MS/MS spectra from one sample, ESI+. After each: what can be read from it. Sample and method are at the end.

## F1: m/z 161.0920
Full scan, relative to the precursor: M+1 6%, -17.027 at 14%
58.0657 4 C3H8N+
60.0814 77 C3H10N+
70.0657 4 C4H8N+ (loss of C2H5NO3)
72.0448 3
84.0445 4 C4H6NO+ (loss of C2H7NO2)
84.0809 15 C5H10N+ (loss of CH3NO3)
85.0286 26 C4H5O2+ (loss of C2H8N2O)
90.0549 45 C3H8NO2+ (loss of C3H5NO)
97.0840 3
98.0600 22 C5H8NO+ (loss of CH5NO2)
102.0913 33 C5H12NO+ (loss of CHNO2)
103.0389 100 C4H7O3+ (loss of C2H6N2)
114.0549 9 C5H8NO2+ (loss of CH5NO)
115.0867 5 C5H11N2O+ (loss of CH2O2)
116.0705 11 C5H10NO2+ (loss of CH3NO)
126.0912 6
144.0655 13 C6H10NO3+ (loss of NH3)
161.0910 11 C6H13N2O3+ precursor
Best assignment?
Composition C6H13N2O3+; not identified further. Elutes at 0.8 min. Energy setting: 30.

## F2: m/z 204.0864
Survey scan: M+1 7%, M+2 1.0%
56.0501 5 C3H6N+
70.0656 33 C4H8N+
84.0445 19 C4H6NO+
84.0809 6 C5H10N+
85.0285 4 C4H5O2+
96.0443 9 C5H6NO+
98.0600 8 C5H8NO+
102.0549 9 C4H8NO2+
103.0389 18 C4H7O3+
114.0549 46 C5H8NO2+ (loss of C3H6O3)
126.0549 31 C6H8NO2+ (loss of C2H6O3)
130.0498 5 C5H8NO3+ (loss of C3H6O2)
138.0549 68 C7H8NO2+ (loss of CH6O3)
144.0655 28 C6H10NO3+ (loss of C2H4O2)
158.0812 59 C7H12NO3+ (loss of CH2O2)
168.0654 9 C8H10NO3+ (loss of 2 H2O)
186.0759 6 C8H12NO4+ (loss of H2O)
204.0866 100 C8H14NO5+ precursor
What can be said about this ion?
Composition C8H14NO5+; not identified further. Elutes at 0.8 min. Energy setting: 30.

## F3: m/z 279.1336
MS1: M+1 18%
70.0656 20 C4H8N+
91.0542 5 C7H7+
114.0548 4 C5H8NO2+
116.0705 100 C5H10NO2+
117.0739 2
119.0490 7 C8H7O+
136.0755 92 C8H10NO+
137.0793 3
147.0438 4
149.0233 5 C8H5O3+
262.1067 4
279.1337 26 C14H19N2O4+ precursor
Which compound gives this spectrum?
Likely formula C14H18N2O4 ([M+H]+, ion C14H19N2O4+). Class: Carboxylic acids and derivatives. Elutes at 0.9 min. Energy setting: 30.
Structure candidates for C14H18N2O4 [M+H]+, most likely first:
  tyrosyl-proline, NC(Cc1ccc(O)cc1)C(=O)N1CCCC1C(=O)O 0.30
  none of these 0.70

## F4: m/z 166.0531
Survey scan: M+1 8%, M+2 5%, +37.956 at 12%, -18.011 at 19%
56.0501 24 C3H6N+
74.0241 100 C2H4NO2+ (loss of C3H8OS)
74.0605 3 C3H8NO+ (loss of C2H4O2S)
75.0267 22
102.0549 19 C4H8NO2+ from *CCC(N)C(=O)O
105.0368 3
120.0808 21
149.0267 15 C5H9O3S+ (loss of NH3)
166.0533 11 C5H12NO3S+ precursor
Which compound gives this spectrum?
Neutral formula C5H11NO3S ([M+H]+); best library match Methionine sulfoxide, SMILES C[S+]([O-])CCC(N)C(=O)O. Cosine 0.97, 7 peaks. Elutes at 0.8 min. Energy setting: 30.

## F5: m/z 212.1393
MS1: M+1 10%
70.0656 40 C4H8N+
98.0601 3
116.0706 8 C5H10NO2+ (loss of C5H8N2)
125.0708 4 C6H9N2O+ (loss of C4H9NO)
167.1179 9 C9H15N2O+ (loss of CH3NO)
195.1128 100 C10H15N2O2+ (loss of NH3)
196.1163 4
212.1394 14 C10H18N3O2+ precursor
What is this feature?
Composition C10H18N3O2+; not identified further. Class: Carboxylic acids and derivatives. Elutes at 1.3 min. Energy setting: 30.
Structure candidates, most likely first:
  O=C1C2CCCN2C(=O)C2CCCN12 as [M+NH4]+ 0.17
  NCCCC1NC(=O)C2CCCN2C1=O as [M+H]+ 0.04
  none of these 0.79

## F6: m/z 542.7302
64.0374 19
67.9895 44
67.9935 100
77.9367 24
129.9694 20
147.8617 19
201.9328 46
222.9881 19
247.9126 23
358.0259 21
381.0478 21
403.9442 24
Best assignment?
Not annotated. Elutes at 0.8 min. Energy setting: 30.

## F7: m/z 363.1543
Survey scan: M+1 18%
91.0542 4
119.0491 11 C8H7O+
123.0439 17 C7H7O2+
136.0755 67 C8H10NO+
137.0791 3
147.0441 7 C9H7O2+
165.0545 60 C9H9O3+
182.0810 100 C9H12NO3+
183.0850 4
What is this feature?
Composition C18H23N2O6+; not identified further. Class: Carboxylic acids and derivatives. Elutes at 1.4 min. Energy setting: 30.

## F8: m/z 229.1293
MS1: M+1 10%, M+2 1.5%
70.0656 100 C4H8N+
72.0812 3
86.0714 3 C3H8N3+
114.0662 55 C4H8N3O+
116.0705 49 C5H10NO2+
138.1024 2
166.0975 31 C8H12N3O+ (loss of CH5NO2)
184.1079 9 C8H14N3O2+ (loss of CH3NO)
211.1193 4 C9H15N4O2+ (loss of H2O)
212.1032 7 C9H14N3O3+ (loss of NH3)
229.1297 74 C9H17N4O3+ precursor
Best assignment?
Level 2: N(delta)-(5-Methyl-4-oxo-2-imidazolin-2-yl)ornithine | C9H16N4O3 | [M+H]+ | C(=O)(O)C(N)CCCNC1=NC(C)C(=O)N1 The isomer Cc1[nH]c(NCCCC(N)C(=O)O)nc1O fits about as well. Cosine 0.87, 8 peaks. Elutes at 0.8 min. Energy setting: 30.

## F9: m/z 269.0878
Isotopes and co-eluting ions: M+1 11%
110.0712 2
137.0456 100 C5H5N4O+ from *n1cnc2c(=O)nc[nH]c21
What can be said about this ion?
Best structure, with high confidence: Inosine, O=c1nc[nH]c2c1ncn2C1OC(CO)C(O)C1O (C10H12N4O5, [M+H]+). Class: Purine nucleosides. Elutes at 1.4 min. Energy setting: 30.
Structure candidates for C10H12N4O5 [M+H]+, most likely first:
  Inosine, O=c1nc[nH]c2c1ncn2C1OC(CO)C(O)C1O 0.91
  none of these 0.09

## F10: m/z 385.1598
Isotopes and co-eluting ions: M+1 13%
84.0445 6 C4H6NO+
114.0549 5 C5H8NO2+
123.0438 4
130.0404 2
130.0491 11 C5H8NO3+
136.0757 18 C8H10NO+
140.0707 3
142.0495 11 C6H8NO3+
147.0432 3
165.0546 17 C9H9O3+
168.0653 3
182.0810 35 C9H12NO3+
186.0760 58 C8H12NO4+
204.0866 100 C8H14NO5+
205.0902 6
Which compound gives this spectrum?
Likely formula C17H24N2O8 ([M+H]+, ion C17H25N2O8+). Class: Carboxylic acids and derivatives. Elutes at 1.4 min. Energy setting: 30.
Structure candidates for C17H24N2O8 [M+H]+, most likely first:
  O=C(CCC(NCC(O)CO)C(=O)O)NC(Cc1ccc(O)cc1)C(=O)O (in silico) 0.22
  none of these 0.78

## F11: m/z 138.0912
69.0341 3
93.0448 4
93.0698 8 C7H9+ (loss of CH3NO)
96.0442 13 C5H6NO+ (loss of C3H6)
103.0539 3
106.1197 4
121.0400 18
121.0647 100 C8H9O+ (loss of NH3)
138.0911 6 C8H12NO+ precursor
Annotation?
Likely formula C8H11NO ([M+H]+, ion C8H12NO+). Class: Benzene and substituted derivatives. Elutes at 0.9 min. Energy setting: 30.
Structure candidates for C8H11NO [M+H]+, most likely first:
  Tyramine, NCCc1ccc(O)cc1 0.12
  none of these 0.88

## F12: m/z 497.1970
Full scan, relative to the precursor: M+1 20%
84.0445 12 C4H6NO+
96.0443 6
98.0600 5 C5H8NO+
126.0548 44 C6H8NO2+
138.0548 100 C7H8NO2+
139.0584 4
144.0654 18 C6H10NO3+
168.0653 29 C8H10NO3+
186.0759 24 C8H12NO4+
204.0866 71 C8H14NO5+ HexNAc oxonium
205.0903 3
222.0971 11
276.1081 10 C11H18NO7+ from *C1C(CO)OC(O)C(NC(C)=O)C1OC(C)C(=O)O
479.1872 5
What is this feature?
Level 2: (NAG)(NAM)-None | C19H32N2O13 | [M+H]+ | CC(=O)NC1C(OC2C(CO)OC(O)C(NC(C)=O)C2OC(C)C(=O)O)OC(CO)C(O)C1O. Belongs to Organic oxygen compounds > Organooxygen compounds. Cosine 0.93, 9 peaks. Elutes at 1.4 min. Energy setting: 30.

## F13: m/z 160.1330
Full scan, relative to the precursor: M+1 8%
55.0548 14 C4H7+
59.0497 3 C3H7O+
60.0813 37 C3H10N+
83.0493 10 C5H7O+ (loss of C3H11NO)
86.0602 2
86.0965 11 C5H12N+ (loss of C3H6O2)
87.0634 2
87.0997 15
96.0806 1
101.0596 56 C5H9O2+ (loss of C3H9N)
114.0912 2
143.1261 10
160.1331 100 C8H18NO2+ precursor
What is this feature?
Composition C8H18NO2+; not identified further. Elutes at 0.9 min. Energy setting: 30.

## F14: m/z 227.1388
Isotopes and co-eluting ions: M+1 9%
70.0656 22 C4H8N+
84.0445 33 C4H6NO+
84.0809 100 C5H10N+
85.0843 2
116.0705 59 C5H10NO2+
181.0970 8 C9H13N2O2+ (loss of C2H6O)
209.0917 6
227.1387 30 C11H19N2O3+ precursor
What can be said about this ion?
Likely formula C11H18N2O3 ([M+H]+, ion C11H19N2O3+). Class: Carboxylic acids and derivatives. Elutes at 1.4 min. Energy setting: 30.
Structure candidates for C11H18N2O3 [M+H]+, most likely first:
  1-(piperidine-2-carbonyl)pyrrolidine-2-carboxylic acid, O=C(O)C1CCCN1C(=O)C1CCCCN1 0.45
  CC1CCNC1C(=O)N1CCCC1C(=O)O 0.04
  none of these 0.51

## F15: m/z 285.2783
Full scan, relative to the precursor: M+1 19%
57.0705 100 C4H9+
71.0859 96 C5H11+
81.9218 21
85.1014 60 C6H13+
123.1169 24 C9H15+
159.1377 84 C9H19O2+
211.8684 20
237.2631 19
244.8833 21
261.8886 20
What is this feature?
Composition C18H37O2+; not identified further. Elutes at 0.5 min. Energy setting: 30.
Structure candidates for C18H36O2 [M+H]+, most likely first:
  7-Methyloctyl 7-methyloctanoate, CC(C)CCCCCCOC(=O)CCCCCC(C)C 0.07
  nonyl 7-methyloctanoate, CCCCCCCCCOC(=O)CCCCCC(C)C 0.04
  none of these 0.89

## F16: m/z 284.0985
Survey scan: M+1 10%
152.0566 100 C5H6N5O+
What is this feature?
Composition C10H14N5O5+; not identified further. Elutes at 0.9 min. Energy setting: 30.
Structure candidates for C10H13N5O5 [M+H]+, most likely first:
  Guanosine, Nc1nc2c(ncn2C2OC(CO)C(O)C2O)c(=O)[nH]1 0.34
  Crotonoside, Nc1nc(O)nc2c1ncn2C1OC(CO)C(O)C1O 0.03
  none of these 0.63

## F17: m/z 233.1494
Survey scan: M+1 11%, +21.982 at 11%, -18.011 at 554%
56.0501 8 C3H6N+
72.0812 23 C4H10N+
74.0605 100 C3H8NO+
86.0966 39 C5H12N+
88.0394 15 C3H6NO2+
118.0861 18 C5H12NO2+
127.0866 7 C6H11N2O+
132.1018 32 C6H14NO2+
142.0499 11
152.0706 10 C8H10NO2+ (loss of C2H11NO2)
183.1127 21 C9H15N2O2+ (loss of CH6O2)
184.0969 7 C9H14NO3+ (loss of CH7NO)
187.1077 17 C8H15N2O3+ (loss of C2H6O)
187.1440 23 C9H19N2O2+ (loss of CH2O2)
198.0766 7
215.1390 8 C10H19N2O3+ (loss of H2O)
216.1232 34 C10H18NO4+ (loss of NH3)
233.1496 49 C10H21N2O4+ precursor
Best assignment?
Likely formula C10H20N2O4 ([M+H]+, ion C10H21N2O4+). Class: Carboxylic acids and derivatives. Elutes at 1.0 min. Energy setting: 30.
Structure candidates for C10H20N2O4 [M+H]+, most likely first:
  Thr-Ile, CCC(C)C(NC(=O)C(N)C(C)O)C(=O)O 0.06
  Threonylleucine, CC(C)CC(NC(=O)C(N)C(C)O)C(=O)O 0.04
  none of these 0.90

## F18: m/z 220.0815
74.0240 22 C2H4NO2+
88.0396 15 C3H6NO2+
90.0549 92 C3H8NO2+
100.0392 19 C4H6NO2+
116.0344 15 C4H6NO3+
118.0497 19 C4H8NO3+
128.0702 11 C6H10NO2+ (loss of C2H4O4)
130.0498 23 C5H8NO3+ (loss of C3H6O3)
146.0448 36 C5H8NO4+ (loss of C3H6O2)
156.0654 16 C7H10NO3+ (loss of CH2O2 + H2O)
174.0762 20 C7H12NO4+ (loss of CH2O2)
174.1118 12
184.0063 14
184.0969 20
202.0171 31
202.0709 100 C8H12NO5+ (loss of H2O)
202.1077 37
220.0824 21 C8H14NO6+ precursor
Which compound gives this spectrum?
Likely formula C8H13NO6 ([M+H]+, ion C8H14NO6+). Elutes at 1.0 min. Energy setting: 30.

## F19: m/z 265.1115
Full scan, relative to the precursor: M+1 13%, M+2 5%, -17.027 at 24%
81.0448 5 C4H5N2+
84.0808 5 C5H10N+
86.0965 3
104.1069 4
120.0112 2
122.0711 100 C6H8N3+
123.0747 2
144.0477 24 C6H10NOS+
230.1028 2
248.1132 4
265.1118 2 C12H17N4OS+ precursor
What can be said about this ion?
Composition C12H17N4OS+; not identified further. Elutes at 0.8 min. Energy setting: 30.

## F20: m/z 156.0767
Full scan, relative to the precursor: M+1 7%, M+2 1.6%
83.0606 4 C4H7N2+ (loss of C2H3NO2)
93.0447 3
95.0603 7 C5H7N2+ (loss of CH3NO2)
110.0712 100 C5H8N3+ (loss of CH2O2)
156.0768 15 C6H10N3O2+ precursor
Which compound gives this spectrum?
Composition C6H10N3O2+; not identified further. Elutes at 0.7 min. Energy setting: 30.

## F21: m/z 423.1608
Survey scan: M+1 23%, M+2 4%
69.0340 20 C4H5O+
81.0337 26 C5H5O+
97.0283 46 C5H5O2+
99.0440 25 C5H7O2+
146.0447 71 C5H8NO4+
163.0712 13 C5H11N2O4+
196.0603 36 C9H10NO4+
223.0712 13 C10H11N2O4+
224.0554 37 C10H10NO5+
241.0818 60 C10H13N2O5+
254.0656 32
271.0922 13 C11H15N2O6+
272.0761 26 C11H14NO7+
289.1029 100 C11H17N2O7+
290.0862 66 C11H16NO8+
307.1135 86 C11H19N2O8+
325.1241 38 C11H21N2O9+ (loss of C5H6O2)
423.1568 33 C16H27N2O11+ precursor
Which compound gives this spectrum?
Likely formula C16H26N2O11 ([M+H]+, ion C16H27N2O11+). Elutes at 1.3 min. Energy setting: 30.

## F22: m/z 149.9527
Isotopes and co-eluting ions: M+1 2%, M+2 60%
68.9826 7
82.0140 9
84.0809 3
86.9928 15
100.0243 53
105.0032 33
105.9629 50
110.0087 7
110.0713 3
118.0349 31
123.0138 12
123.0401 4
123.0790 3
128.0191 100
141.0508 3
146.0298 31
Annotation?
Unassigned. Elutes at 0.7 min. Energy setting: 30.

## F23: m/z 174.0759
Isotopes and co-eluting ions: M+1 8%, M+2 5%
60.0562 19
70.0656 37 C4H8N+
72.0812 9 C4H10N+
82.0653 18 C5H8N+ (loss of C2H4O4)
84.0446 6 C4H6NO+ (loss of C3H6O3)
112.0756 4 C6H10NO+ (loss of CH2O3)
114.0549 14 C5H8NO2+ (loss of C2H4O2)
116.0705 19 C5H10NO2+ (loss of C2H2O2)
117.0740 5
118.0862 4
128.0705 100 C6H10NO2+ (loss of CH2O2)
129.0656 3
129.1022 4
130.0498 4
130.0974 7
157.0607 4
158.0924 5
174.0759 11 C7H12NO4+ precursor
Identity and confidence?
Likely formula C7H11NO4 ([M+H]+, ion C7H12NO4+). Class: Carboxylic acids and derivatives. Elutes at 0.9 min. Energy setting: 30.
Structure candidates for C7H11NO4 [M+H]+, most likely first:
  2,6-Piperidinedicarboxylic acid, O=C(O)C1CCCC(C(=O)O)N1 0.14
  none of these 0.86

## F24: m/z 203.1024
60.0449 31 C2H6NO+
70.0656 24 C4H8N+
84.0445 37 C4H6NO+
85.0285 15 C4H5O2+
86.0965 13 C5H12N+
97.0283 26 C5H5O2+
98.0599 16 C5H8NO+
100.0756 13 C5H10NO+
114.0549 25 C5H8NO2+ (loss of C3H7NO2)
116.0705 100 C5H10NO2+ (loss of C3H5NO2)
126.0548 20 C6H8NO2+ (loss of C2H7NO2)
130.0497 22 C5H8NO3+ (loss of C3H7NO)
138.0548 38 C7H8NO2+ (loss of CH7NO2)
140.0704 13 C7H10NO2+ (loss of CH5NO2)
142.0498 22 C6H8NO3+ (loss of C2H7NO)
144.0654 28 C6H10NO3+ (loss of C2H5NO)
186.0760 67 C8H12NO4+ (loss of NH3)
203.1023 21 C8H15N2O4+ precursor
Identity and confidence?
Composition C8H15N2O4+; not identified further. Class: Carboxylic acids and derivatives. Elutes at 0.9 min. Energy setting: 30.

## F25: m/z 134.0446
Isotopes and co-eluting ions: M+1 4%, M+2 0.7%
74.0240 100 C2H4NO2+ (loss of C2H4O2)
88.0393 72 C3H6NO2+ (loss of CH2O2)
116.0340 6 C4H6NO3+ (loss of H2O)
Annotation?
Best structure, with high confidence: Aspartic acid, NC(CC(=O)O)C(=O)O (C4H7NO4, [M+H]+). Class: Carboxylic acids and derivatives. Elutes at 0.8 min. Energy setting: 30.
Structure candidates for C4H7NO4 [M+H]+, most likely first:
  Aspartic acid, NC(CC(=O)O)C(=O)O 0.97
  none of these 0.03

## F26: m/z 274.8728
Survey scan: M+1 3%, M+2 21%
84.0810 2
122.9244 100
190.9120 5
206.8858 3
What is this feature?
No confident match or formula. Elutes at 0.7 min. Energy setting: 30.

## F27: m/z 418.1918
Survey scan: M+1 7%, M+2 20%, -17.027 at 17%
59.0497 8
69.0340 5 C4H5O+
81.0338 5 C5H5O+
85.0285 52 C4H5O2+
97.0283 82 C5H5O2+
99.0441 6 C5H7O2+
103.0389 5 C4H7O3+
109.0283 4 C6H5O2+
111.0444 5
113.0595 9 C6H9O2+
117.0546 6
127.0389 12 C6H7O3+
127.0752 4 C7H11O2+
143.0702 100 C7H11O3+
145.0494 8 C6H9O4+
185.0806 13 C9H13O4+
203.0912 31 C9H15O5+
221.1019 22 C9H17O6+
Annotation?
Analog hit: Palatinose | OCC1OC(OCC2OC(O)(CO)C(O)C2O)C(O)C(O)C1O | [M+NH4]+ | delta +58.0419 | +C3H6O. 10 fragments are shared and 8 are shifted. Likely C15H28O12, observed as [M+NH4]+. The scaffold is a hypothesis. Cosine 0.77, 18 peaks. Elutes at 1.3 min. Energy setting: 30.

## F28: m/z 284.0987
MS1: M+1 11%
152.0566 100 C5H6N5O+
Annotation?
Composition C10H14N5O5+; not identified further. Elutes at 1.4 min. Energy setting: 30.
Structure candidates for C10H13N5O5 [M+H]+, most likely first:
  Guanosine, Nc1nc2c(ncn2C2OC(CO)C(O)C2O)c(=O)[nH]1 0.34
  Crotonoside, Nc1nc(O)nc2c1ncn2C1OC(CO)C(O)C1O 0.04
  none of these 0.62

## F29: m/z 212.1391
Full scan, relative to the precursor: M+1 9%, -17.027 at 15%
70.0656 43 C4H8N+
98.0600 2
116.0704 9 C5H10NO2+ (loss of C5H8N2)
125.0708 12 C6H9N2O+ (loss of C4H9NO)
153.0653 3
167.1177 8 C9H15N2O+ (loss of CH3NO)
195.0762 16
195.1125 100 C10H15N2O2+ (loss of NH3)
196.0603 3
196.1163 4
212.1393 14 C10H18N3O2+ precursor
Annotation?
Composition C10H18N3O2+; not identified further. Elutes at 0.9 min. Energy setting: 30.
Structure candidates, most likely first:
  O=C1C2CCCN2C(=O)C2CCCN12 as [M+NH4]+ 0.17
  NCCCC1NC(=O)C2CCCN2C1=O as [M+H]+ 0.04
  none of these 0.79

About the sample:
MS platform: Thermo Scientific Q Exactive Plus
